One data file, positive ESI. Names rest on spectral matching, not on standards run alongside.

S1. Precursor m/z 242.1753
86.0965=0.11 = C5H12N+ loss of C8H12O3; 105.0700=0.05 = C8H9+ loss of C5H15NO3; 138.1281=0.10 = C9H16N+ loss of C4H8O3; 154.1228=0.07 = C9H16NO+ loss of C4H8O2; 166.1228=1.00 = C10H16NO+ loss of C3H8O2; 167.1262=0.09; 179.0705=0.05; 180.1019=0.04 = C10H14NO2+ loss of C3H10O; 180.1385=0.06 = C11H18NO+ loss of C2H6O2; 184.1336=0.86 = C10H18NO2+ loss of C3H6O; 185.1370=0.09; 197.1290=0.07; 226.1440=0.05 = C12H20NO3+ loss of CH4; 242.1752=0.58 = C13H24NO3+ precursor
C13H24NO3+; most likely C13H23NO3 as [M+H]+. No structure assigned. Estimated probability 0.93. RT 121 s.

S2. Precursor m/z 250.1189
72.0811=0.12 = C4H10N+ loss of C8H6N2O3; 86.0965=0.16 = C5H12N+ loss of C7H4N2O3; 121.0763=1.00 = C7H9N2+ loss of C5H7NO3; 123.0442=0.12 = C7H7O2+ loss of C5H9N3O; 148.1125=0.11 = C10H14N+ loss of C2H2N2O3; 166.1229=0.12 = C10H16NO+ loss of C2N2O2; 204.0661=0.14 = C11H10NO3+ loss of CH6N2; 205.0864=0.13; 206.0815=0.13 = C11H12NO3+ loss of CH4N2; 206.1179=0.12; 232.0966=0.21; 233.0924=0.23 = C12H13N2O3+ loss of NH3; 234.0765=0.11; 250.1190=0.40 = C12H16N3O3+ precursor
Ion formula probably C12H16N3O3+. Estimated probability 0.76. RT 96 s.

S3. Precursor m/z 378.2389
70.0655=0.01; 72.0810=0.01; 84.0809=0.01; 95.0857=0.02; 116.0708=0.01; 119.0859=0.01; 137.0965=0.05 = C9H13O+; 154.1229=0.33 = C9H16NO+; 155.1069=0.02; 155.1262=0.04; 172.1334=1.00 = C9H18NO2+; 173.1369=0.12
Ion formula probably C20H32N3O4+. Estimated probability 0.55. RT 113 s.

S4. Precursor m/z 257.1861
70.0654=0.02; 84.0809=0.03; 86.0966=0.02; 98.0965=1.00 = C6H12N+ loss of C7H13NO3; 99.0999=0.06; 126.0916=0.06 = C7H12NO+ loss of C6H13NO2; 129.0547=0.02; 140.1438=0.03; 153.0548=0.03; 195.0657=0.02; 223.0600=0.02; 241.0713=0.03; 242.1051=0.02; 257.1860=0.40 = C13H25N2O3+ precursor
C13H25N2O3+; most likely C13H24N2O3 as [M+H]+. No structure assigned. Estimated probability 0.95. RT 110 s.

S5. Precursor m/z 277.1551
85.0286=0.03 = C4H5O2+ loss of C11H16N2O; 86.0966=0.03; 91.0543=0.04 = C7H7+ loss of C8H14N2O3; 93.0700=0.06 = C7H9+ loss of C8H12N2O3; 95.0856=0.32 = C7H11+ loss of C8H10N2O3; 101.0599=0.06 = C5H9O2+ loss of C10H12N2O; 109.1014=0.05 = C8H13+ loss of C7H8N2O3; 119.0858=0.19 = C9H11+ loss of C6H10N2O3; 123.0556=0.85 = C6H7N2O+ loss of C9H14O2; 124.0590=0.06; 137.0965=0.09 = C9H13O+ loss of C6H8N2O2; 143.0706=0.07 = C7H11O3+ loss of C8H10N2; 155.1069=0.06 = C9H15O2+ loss of C6H6N2O; 277.1548=1.00 = C15H21N2O3+ precursor
The ion is C15H21N2O3+. Estimated probability 0.98. RT 116 s.

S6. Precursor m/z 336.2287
59.0496=0.07 = C3H7O+; 84.0809=0.07 = C5H10N+; 85.0286=0.08 = C4H5O2+; 86.0966=0.14 = C5H12N+; 97.0285=0.12 = C5H5O2+; 107.0492=0.11 = C7H7O+; 114.0916=0.12 = C6H12NO+; 143.0706=0.11 = C7H11O3+ loss of C11H19N3; 143.1182=0.10 = C7H15N2O+ loss of C11H15NO2; 206.1180=1.00 = C12H16NO2+ loss of C6H14N2O; 207.1214=0.13; 234.1239=0.08 = C12H16N3O2+ loss of C6H14O; 319.2018=0.19 = C18H27N2O3+ loss of NH3; 336.2285=0.68 = C18H30N3O3+ precursor
C18H30N3O3+; most likely C18H29N3O3 as [M+H]+. No structure assigned. Estimated probability 0.72. RT 125 s.
Possible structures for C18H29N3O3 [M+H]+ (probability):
  CC(=O)NCCCCNCCCNC(=O)CCc1ccc(O)cc1 (in silico) (0.15)
  CC(=O)NCCCNCCCCNC(=O)CCc1ccc(O)cc1 (in silico) (0.03)
  other (0.82)

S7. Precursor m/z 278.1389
84.0810=0.07 = C5H10N+ loss of C10H10O4; 91.0544=0.05 = C7H7+ loss of C8H13NO4; 93.0700=0.10 = C7H9+ loss of C8H11NO4; 95.0856=0.40 = C7H11+ loss of C8H9NO4; 109.1014=0.06 = C8H13+ loss of C7H7NO4; 119.0859=0.26 = C9H11+ loss of C6H9NO4; 120.0811=0.04 = C8H10N+ loss of C7H10O4; 124.0397=0.76 = C6H6NO2+ loss of C9H14O2; 125.0430=0.05; 137.0966=0.13 = C9H13O+ loss of C6H7NO3; 155.1070=0.08 = C9H15O2+ loss of C6H5NO2; 166.0865=0.05 = C9H12NO2+ loss of C6H8O2; 233.1652=0.07; 278.1389=1.00 = C15H20NO4+ precursor
The ion is C15H20NO4+. Estimated probability 0.95. RT 131 s.

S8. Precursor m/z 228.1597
72.0811=0.02; 74.0603=0.03; 95.0856=0.04; 116.0709=0.02; 119.0858=0.03; 137.0965=0.03; 165.0549=0.02; 166.1229=0.07 = C10H16NO+ loss of C2H6O2; 183.0657=0.04; 183.1133=0.02; 192.1387=0.05 = C12H18NO+ loss of 2 H2O; 210.1492=1.00 = C12H20NO2+ loss of H2O; 211.1527=0.12; 228.1596=0.31 = C12H22NO3+ precursor
C12H22NO3+; most likely C12H21NO3 as [M+H]+. No structure assigned. Estimated probability 0.85. RT 98 s.

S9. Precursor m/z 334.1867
70.0655=0.10 = C4H8N+; 72.0811=0.10 = C4H10N+; 84.0810=0.10 = C5H10N+; 86.0966=0.16 = C5H12N+; 120.0810=0.08 = C8H10N+; 154.1230=0.14 = C9H16NO+ loss of C6H12O6; 166.1229=0.31 = C10H16NO+ loss of C5H12O6; 196.1339=0.11 = C11H18NO2+ loss of C4H10O5; 262.1440=0.13 = C15H20NO3+ loss of H8O4; 280.1555=0.07 = C15H22NO4+ loss of 3 H2O; 298.1653=0.11 = C15H24NO5+ loss of 2 H2O; 316.1758=1.00 = C15H26NO6+ loss of H2O; 317.1791=0.17; 334.1860=0.62 = C15H28NO7+ precursor
C15H28NO7+; most likely C15H27NO7 as [M+H]+. No structure assigned. Estimated probability 0.85. RT 117 s.

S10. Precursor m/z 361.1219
72.0811=0.06 = C4H10N+; 86.0966=0.15 = C5H12N+; 117.0576=0.17 = C8H7N+•; 121.0651=0.15 = C8H9O+; 149.0600=0.08 = C9H9O2+; 150.0375=1.00 = C8H8NS+; 151.0410=0.08; 167.0641=0.09 = C8H11N2S+ loss of C10H10O4; 167.0817=0.27 = C8H11N2O2+ loss of C10H10O2S; 178.0325=0.11 = C9H8NOS+ loss of C9H13NO3; 193.0436=0.13 = C9H9N2OS+ loss of C9H12O3; 219.1494=0.08; 325.1008=0.11 = C18H17N2O2S+ loss of 2 H2O; 361.1218=0.15 = C18H21N2O4S+ precursor
C18H21N2O4S+; most likely C18H20N2O4S as [M+H]+. No structure assigned. Estimated probability 0.93. RT 119 s.

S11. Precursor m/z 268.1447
58.0656=0.02; 70.0655=0.02 = C4H8N+ loss of C12H10N2O; 72.0811=0.04 = C4H10N+ loss of C12H8N2O; 126.0916=0.02; 211.0870=0.49 = C13H11N2O+ loss of C3H7N; 212.0905=0.07; 222.1239=0.02; 225.1025=0.12 = C14H13N2O+ loss of C2H5N; 226.1060=0.02; 250.1074=0.02; 251.1180=0.04 = C16H15N2O+ loss of NH3; 251.1382=0.02; 253.1100=0.02; 268.1447=1.00 = C16H18N3O+ precursor
C16H18N3O+; most likely C16H17N3O as [M+H]+. No structure assigned. Estimated probability 0.93. RT 131 s.
Possible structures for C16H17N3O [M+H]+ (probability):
  Oc1cnc2c(c1)Cc1ccccc1C1CNCCN21 (in silico) (0.17)
  other (0.83)

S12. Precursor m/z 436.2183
73.0287=0.22 = C3H5O2+; 97.0285=0.11 = C5H5O2+; 154.1229=0.60 = C9H16NO+; 166.1229=0.47 = C10H16NO+; 172.1335=0.62 = C9H18NO2+; 232.1332=0.12 = C14H18NO2+; 250.1440=0.51; 268.1546=0.22 = C14H22NO4+ loss of C5H12O6; 286.1651=1.00 = C14H24NO5+ loss of C5H10O5; 287.1682=0.12; 304.1760=0.28 = C14H26NO6+ loss of C5H8O4; 418.2073=0.67 = C19H32NO9+ loss of H2O; 419.2091=0.18; 436.2174=0.46 = C19H34NO10+ precursor
The ion is C19H34NO10+. Estimated probability 0.91. RT 76 s.

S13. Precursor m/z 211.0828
62.0605=0.03 = C2H8NO+ loss of C6H3N3O2; 69.0702=0.02 = C5H9+ loss of C3H2N4O3; 86.0965=0.02; 96.0444=0.24 = C5H6NO+ loss of C3H5N3O2; 107.0493=0.04; 126.0665=0.12 = C5H8N3O+ loss of C3H3NO2; 152.1073=0.06; 154.0613=0.28 = C6H8N3O2+ loss of C2H3NO; 155.0647=0.03; 165.0547=0.02; 166.0864=0.02; 194.0820=0.02; 196.0599=0.04 = C7H8N4O3+•; 211.0829=1.00 = C8H11N4O3+ precursor
C8H11N4O3+; most likely C8H10N4O3 as [M+H]+. No structure assigned. Class: Imidazopyrimidines. Estimated probability 0.97. RT 84 s.
Possible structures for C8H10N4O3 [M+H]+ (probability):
  1,3,7-trimethyluric acid, Cn1c(=O)c2c(nc(O)n2C)n(C)c1=O (0.14)
  1,7,9-trimethyl-3H-purine-2,6,8-trione, Cn1c(=O)[nH]c2c(c1=O)n(C)c(=O)n2C (0.08)
  1,3,9-trimethyluric acid, Cn1c(=O)c2[nH]c(=O)n(C)c2n(C)c1=O (0.05)
  other (0.73)

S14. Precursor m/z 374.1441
70.0655=0.33; 72.0811=0.43; 81.0337=0.36 = C5H5O+; 84.0810=0.35; 86.0966=0.66; 95.0492=0.34 = C6H7O+; 111.0443=0.67 = C6H7O2+; 123.0443=0.35 = C7H7O2+; 129.0549=0.35 = C6H9O3+; 139.0394=0.58 = C7H7O3+; 157.0498=0.36 = C7H9O4+; 165.0549=1.00 = C9H9O3+; 303.0866=0.49 = C16H15O6+ loss of H9NO3; 339.1078=0.55 = C16H19O8+ loss of H2O + NH3
The ion is C16H24NO9+. Class: Organooxygen compounds. Estimated probability 1.00. RT 125 s.

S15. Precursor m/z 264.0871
72.0812=0.04; 104.0530=0.07; 118.0867=0.03; 120.0811=0.94 = C8H10N+ loss of C5H4O5; 121.0847=0.04; 122.0718=0.04; 137.0603=0.05 = C8H9O2+ loss of C5H5NO3; 188.0710=0.10 = C11H10NO2+ loss of C2H4O3; 204.0660=1.00 = C11H10NO3+ loss of C2H4O2; 205.0694=0.14; 218.0817=0.03; 219.1502=0.04; 246.1124=0.05; 264.0866=0.18 = C13H14NO5+ precursor
Ion formula probably C13H14NO5+. Estimated probability 0.72. RT 91 s.
Possible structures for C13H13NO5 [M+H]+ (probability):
  O=C(O)C=CC(=O)NC(Cc1ccccc1)C(=O)O (0.11)
  other (0.89)

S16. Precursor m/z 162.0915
91.0543=1.00 = C7H7+ loss of C3H5NO; 92.0576=0.08; 106.0653=0.14 = C7H8N+ loss of C3H4O; 115.0544=0.02; 117.0701=0.48 = C9H9+ loss of CH3NO; 118.0734=0.04; 119.0858=0.13 = C9H11+ loss of HNCO; 120.0891=0.01; 134.0968=0.07 = C9H12N+ loss of CO; 145.0651=0.04; 162.0914=0.23 = C10H12NO+ precursor
The ion is C10H12NO+. Possibly formed in the source. Estimated probability 1.00. RT 112 s.

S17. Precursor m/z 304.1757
97.0285=0.13 = C5H5O2+; 154.1228=0.28 = C9H16NO+ loss of C5H10O5; 166.1228=0.35 = C10H16NO+ loss of C4H10O5; 167.1262=0.04; 172.1334=0.03; 196.1337=0.05 = C11H18NO2+ loss of C3H8O4; 232.1333=0.07 = C14H18NO2+ loss of H8O4; 250.1439=0.36 = C14H20NO3+ loss of 3 H2O; 251.1474=0.06; 268.1544=0.18 = C14H22NO4+ loss of 2 H2O; 269.1578=0.03; 286.1650=1.00 = C14H24NO5+ loss of H2O; 287.1685=0.17; 304.1756=0.67 = C14H26NO6+ precursor
The ion is C14H26NO6+. Estimated probability 1.00. RT 107 s.

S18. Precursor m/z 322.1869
70.0657=0.23 = C4H8N+; 81.0337=0.68 = C5H5O+; 84.0810=0.27 = C5H10N+; 86.0966=0.29 = C5H12N+; 120.0810=0.26 = C8H10N+; 154.1231=0.40 = C9H16NO+ loss of C5H12O6; 166.1228=0.55 = C10H16NO+ loss of C4H12O6; 172.1337=0.18 = C9H18NO2+ loss of C5H10O5; 232.1335=0.18 = C14H18NO2+ loss of H10O5; 250.1442=0.44 = C14H20NO3+ loss of H8O4; 286.1653=0.74 = C14H24NO5+ loss of 2 H2O; 304.1758=1.00 = C14H26NO6+ loss of H2O; 305.1805=0.22; 322.1870=0.46 = C14H28NO7+ precursor
Level 4: C14H27NO7 | [M+H]+. RT 82 s.

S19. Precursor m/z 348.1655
86.0964=0.05 = C5H12N+; 97.0285=0.18 = C5H5O2+; 138.1281=0.05 = C9H16N+; 154.1229=0.17 = C9H16NO+ loss of C6H10O7; 166.1229=0.72 = C10H16NO+ loss of C5H10O7; 167.1262=0.09; 196.1338=0.10 = C11H18NO2+ loss of C4H8O6; 216.0972=0.06; 294.1337=0.30 = C15H20NO5+ loss of 3 H2O; 295.1376=0.05; 312.1443=0.21 = C15H22NO6+ loss of 2 H2O; 330.1548=0.31 = C15H24NO7+ loss of H2O; 331.1581=0.06; 348.1653=1.00 = C15H26NO8+ precursor
The ion is C15H26NO8+. Estimated probability 0.98. RT 87 s.

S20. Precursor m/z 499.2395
57.0340=0.05 = C3H5O+; 59.0496=0.08 = C3H7O+; 81.0337=0.04; 85.0286=0.32 = C4H5O2+; 87.0442=0.06 = C4H7O2+; 97.0285=0.05 = C5H5O2+; 101.0598=0.33 = C5H9O2+; 127.0395=0.04; 143.0706=1.00 = C7H11O3+; 144.0739=0.07; 161.0810=0.16 = C7H13O4+; 167.0704=0.05 = C9H11O3+; 172.1335=0.05; 185.0813=0.14 = C9H13O4+
The ion is C21H39O13+. Estimated probability 0.94. RT 120 s.

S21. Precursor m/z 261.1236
56.0500=0.10; 70.0655=0.71 = C4H8N+ loss of C10H9NO3; 86.0965=0.10; 98.0601=0.09 = C5H8NO+ loss of C9H9NO2; 104.0530=0.26; 107.0493=0.34 = C7H7O+ loss of C7H10N2O2; 136.0762=0.79 = C8H10NO+ loss of C6H7NO2; 149.1074=0.11; 154.0741=0.08 = C7H10N2O2+•; 155.0818=0.15 = C7H11N2O2+ loss of C7H6O; 188.0709=0.20; 205.0975=0.08; 233.1288=0.13 = C13H17N2O2+ loss of CO; 261.1230=1.00 = C14H17N2O3+ precursor
Formula C14H16N2O3, ion [M+H]+. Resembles cyclo(tyrosyl-prolyl) (O=C1C(Cc2ccc(O)cc2)N=C(O)C2CCCN12) but not peak for peak; possibly an isomer. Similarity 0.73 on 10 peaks. RT 101 s.

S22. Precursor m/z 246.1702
70.0655=0.06 = C4H8N+ loss of C8H16O4; 86.0966=0.11 = C5H12N+ loss of C7H12O4; 116.0709=0.10 = C5H10NO2+ loss of C7H14O2; 156.0810=0.22; 178.1230=0.05 = C11H16NO+ loss of CH8O3; 196.1339=0.33 = C11H18NO2+ loss of CH6O2; 202.1444=0.09 = C10H20NO3+ loss of C2H4O; 210.1493=1.00 = C12H20NO2+ loss of 2 H2O; 211.1526=0.14; 214.1442=0.38 = C11H20NO3+ loss of CH4O; 228.1597=0.63 = C12H22NO3+ loss of H2O; 229.1636=0.09; 230.0814=0.08; 246.1701=0.18 = C12H24NO4+ precursor
The ion is C12H24NO4+. Estimated probability 1.00. RT 107 s.

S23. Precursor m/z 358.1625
70.0655=0.26 = C4H8N+; 72.0811=1.00 = C4H10N+; 81.0337=0.20 = C5H5O+; 84.0446=0.48 = C4H6NO+; 84.0809=0.14 = C5H10N+; 86.0966=0.77 = C5H12N+; 116.0708=0.40 = C5H10NO2+; 118.0865=0.79 = C5H12NO2+; 129.0661=0.13 = C5H9N2O2+; 132.1023=0.26 = C6H14NO2+; 183.1133=0.25 = C9H15N2O2+ loss of C6H9NO5; 196.1450=0.29 = C10H18N3O+ loss of C5H6O6; 197.1290=0.34 = C10H17N2O2+ loss of C5H7NO5; 341.2191=0.17
The ion is C15H24N3O7+. Estimated probability 1.00. RT 120 s.

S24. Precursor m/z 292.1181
70.0655=0.66 = C4H8N+; 84.0446=0.30 = C4H6NO+; 96.0445=0.42 = C5H6NO+ loss of C10H12O4; 114.0553=0.66 = C5H8NO2+ loss of C10H10O3; 116.0710=0.34 = C5H10NO2+ loss of C10H8O3; 136.0762=0.80 = C8H10NO+ loss of C7H8O4; 137.0237=0.79 = C7H5O3+ loss of C8H13NO2; 165.0549=0.80 = C9H9O3+ loss of C6H9NO2; 182.0816=0.56 = C9H12NO3+ loss of C6H6O2; 233.0810=0.97 = C13H13O4+ loss of C2H5NO; 234.0759=0.24 = C12H12NO4+ loss of C3H6O; 247.1077=0.51; 275.0914=0.93 = C15H15O5+ loss of NH3; 292.1180=1.00 = C15H18NO5+ precursor
The ion is C15H18NO5+. Class: Carboxylic acids and derivatives. Estimated probability 0.99. RT 82 s.

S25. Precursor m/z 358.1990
70.0655=0.46 = C4H8N+; 72.0811=0.31 = C4H10N+; 84.0446=0.18 = C4H6NO+; 84.0809=0.24 = C5H10N+; 86.0966=1.00 = C5H12N+; 116.0708=0.97 = C5H10NO2+; 132.1024=0.26 = C6H14NO2+; 183.1132=0.17 = C9H15N2O2+ loss of C7H13NO4; 197.1291=0.20 = C10H17N2O2+ loss of C6H11NO4; 215.1394=0.27 = C10H19N2O3+ loss of C6H9NO3; 245.1133=0.19 = C10H17N2O5+ loss of C6H11NO; 251.0704=0.26; 269.0808=0.30; 295.0602=0.20
C16H28N3O6+; most likely C16H27N3O6 as [M+H]+. No structure assigned. Class: Carboxylic acids and derivatives. Estimated probability 0.94. RT 106 s.

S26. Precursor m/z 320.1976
84.0810=0.23 = C5H10N+; 85.0398=0.07 = C3H5N2O+; 86.0966=0.16 = C5H12N+; 96.0445=0.07 = C5H6NO+; 112.0759=0.07 = C6H10NO+; 113.0347=0.06 = C4H5N2O2+; 113.1075=0.07 = C6H13N2+; 141.1027=0.19 = C7H13N2O+ loss of C10H13NO2; 169.0975=0.08 = C8H13N2O2+ loss of C9H13NO; 197.1655=0.21 = C11H21N2O+ loss of C6H5NO2; 225.1599=0.67 = C12H21N2O2+ loss of C5H5NO; 226.1635=0.07; 304.1657=0.09 = C16H22N3O3+ loss of CH4; 320.1973=1.00 = C17H26N3O3+ precursor
The ion is C17H26N3O3+. Estimated probability 0.95. RT 116 s.

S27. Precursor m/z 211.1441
95.0855=0.08 = C7H11+ loss of C4H8N2O2; 97.0760=0.08 = C5H9N2+ loss of C6H10O2; 125.0712=0.15 = C6H9N2O+ loss of C5H10O; 147.0919=0.15 = C9H11N2+ loss of C2H8O2; 154.1230=0.10 = C9H16NO+ loss of C2H3NO; 165.0550=0.12; 165.1024=0.38 = C9H13N2O+ loss of C2H6O; 166.0865=0.24 = C9H12NO2+ loss of C2H7N; 167.0706=0.14; 193.0976=0.32; 194.0819=0.18; 194.1181=1.00 = C11H16NO2+ loss of NH3; 195.1214=0.13; 211.1443=0.66 = C11H19N2O2+ precursor
The ion is C11H19N2O2+. Estimated probability 0.95. RT 121 s.

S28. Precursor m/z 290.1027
70.0654=0.04 = C4H8N+; 81.0337=0.04 = C5H5O+; 86.0965=0.05; 108.0445=0.13 = C6H6NO+ loss of C9H10O4; 109.0524=0.04; 126.0553=0.08 = C6H8NO2+ loss of C9H8O3; 165.0549=0.07 = C9H9O3+ loss of C6H7NO2; 230.0814=0.17 = C13H12NO3+ loss of C2H4O2; 231.0654=0.09 = C13H11O4+ loss of C2H5NO; 272.0920=0.46 = C15H14NO4+ loss of H2O; 272.1280=0.08; 273.0762=0.04 = C15H13O5+ loss of NH3; 273.0958=0.07; 290.1025=1.00 = C15H16NO5+ precursor
The ion is C15H16NO5+. Estimated probability 0.97. RT 117 s.

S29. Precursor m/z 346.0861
72.0811=0.22 = C4H10N+; 86.0966=0.28; 135.0556=1.00 = C7H7N2O+; 136.0591=0.09; 141.1026=0.09; 150.0552=0.09 = C8H8NO2+ loss of C8H8N2O2S; 180.0659=0.07 = C9H10NO3+ loss of C7H6N2OS; 181.0739=0.09; 186.1242=0.24; 200.1400=0.15; 201.1239=0.17; 212.0380=0.67 = C9H10NO3S+ loss of C7H6N2O; 313.1059=0.24 = C16H15N3O4+•; 346.0860=0.85 = C16H16N3O4S+ precursor
C16H16N3O4S+; most likely C16H15N3O4S as [M+H]+. No structure assigned. Class: Benzimidazoles. Estimated probability 0.92. RT 124 s.
Possible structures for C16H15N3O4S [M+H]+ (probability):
  COc1c(C(=O)O)cnc(CSc2nc3ccc(O)cc3[nH]2)c1C (in silico) (0.19)
  other (0.81)

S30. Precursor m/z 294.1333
70.0655=0.07 = C4H8N+; 72.0811=0.07 = C4H10N+; 84.0809=0.09 = C5H10N+; 86.0966=0.09 = C5H12N+; 95.0856=0.12 = C7H11+ loss of C8H9NO5; 119.0859=0.08 = C9H11+ loss of C6H9NO5; 120.0810=0.05 = C8H10N+ loss of C7H10O5; 136.0762=0.10 = C8H10NO+ loss of C7H10O4; 140.0347=1.00 = C6H6NO3+ loss of C9H14O2; 141.0380=0.06; 219.0654=0.05 = C12H11O4+ loss of C3H9NO; 248.0913=0.06 = C13H14NO4+ loss of C2H6O; 276.1222=0.05; 294.1333=0.14 = C15H20NO5+ precursor
Ion formula probably C15H20NO5+. Another ion of the same compound would help confirm this. Estimated probability 0.69. RT 131 s.

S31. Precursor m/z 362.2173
70.0656=0.13 = C4H8N+; 81.0337=0.32 = C5H5O+; 86.0966=0.26 = C5H12N+; 99.0443=0.14 = C5H7O2+; 154.1229=0.30 = C9H16NO+; 165.0552=0.14 = C9H9O3+ loss of C8H23NO4; 166.1231=0.53 = C10H16NO+ loss of C7H16O6; 234.1493=0.33 = C14H20NO2+ loss of C3H12O5; 252.1596=1.00 = C14H22NO3+ loss of C3H10O4; 253.1639=0.20; 326.1968=0.15 = C17H28NO5+ loss of 2 H2O; 344.2069=0.51 = C17H30NO6+ loss of H2O; 345.2114=0.12; 362.2177=0.78 = C17H32NO7+ precursor
Ion formula probably C17H32NO7+. Estimated probability 0.78. RT 107 s.

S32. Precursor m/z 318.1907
72.0806=0.05 = C4H10N+; 86.0960=0.11 = C5H12N+; 111.0443=0.16 = C6H7O2+; 154.1229=0.20 = C9H16NO+ loss of C6H12O5; 159.1130=0.20; 166.1229=0.13 = C10H16NO+ loss of C5H12O5; 173.1288=0.16; 196.1338=0.11 = C11H18NO2+ loss of C4H10O4; 246.1490=0.11 = C15H20NO2+ loss of H8O4; 264.1596=0.24 = C15H22NO3+ loss of 3 H2O; 282.1702=0.21 = C15H24NO4+ loss of 2 H2O; 300.1808=1.00 = C15H26NO5+ loss of H2O; 301.1842=0.19; 318.1914=0.37 = C15H28NO6+ precursor
C15H28NO6+; most likely C15H27NO6 as [M+H]+. No structure assigned. Estimated probability 0.94. RT 127 s.

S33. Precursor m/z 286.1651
72.0811=0.08 = C4H10N+; 86.0966=0.10 = C5H12N+; 95.0856=0.04 = C7H11+ loss of C7H13NO5; 116.0709=0.07 = C5H10NO2+ loss of C9H14O3; 129.1026=0.16; 143.1183=0.05; 154.1229=0.06 = C9H16NO+ loss of C5H8O4; 222.1491=1.00 = C13H20NO2+ loss of CH2O2 + H2O; 223.1525=0.14; 250.1440=0.51 = C14H20NO3+ loss of 2 H2O; 251.1475=0.08; 268.1082=0.05; 268.1544=0.04 = C14H22NO4+ loss of H2O; 286.1653=0.65 = C14H24NO5+ precursor
The ion is C14H24NO5+. Another ion of the same compound would help confirm this. Estimated probability 0.96. RT 127 s.

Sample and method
Organism: Homo sapiens
Instrument: Q Exactive
Preparation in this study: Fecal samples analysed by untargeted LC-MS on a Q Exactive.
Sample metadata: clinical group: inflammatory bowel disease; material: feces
Study: IBD Stool Samples Metabolomics
Tags: metabolomics, LCMS, Untargeted Metabolomics, Stool
Repository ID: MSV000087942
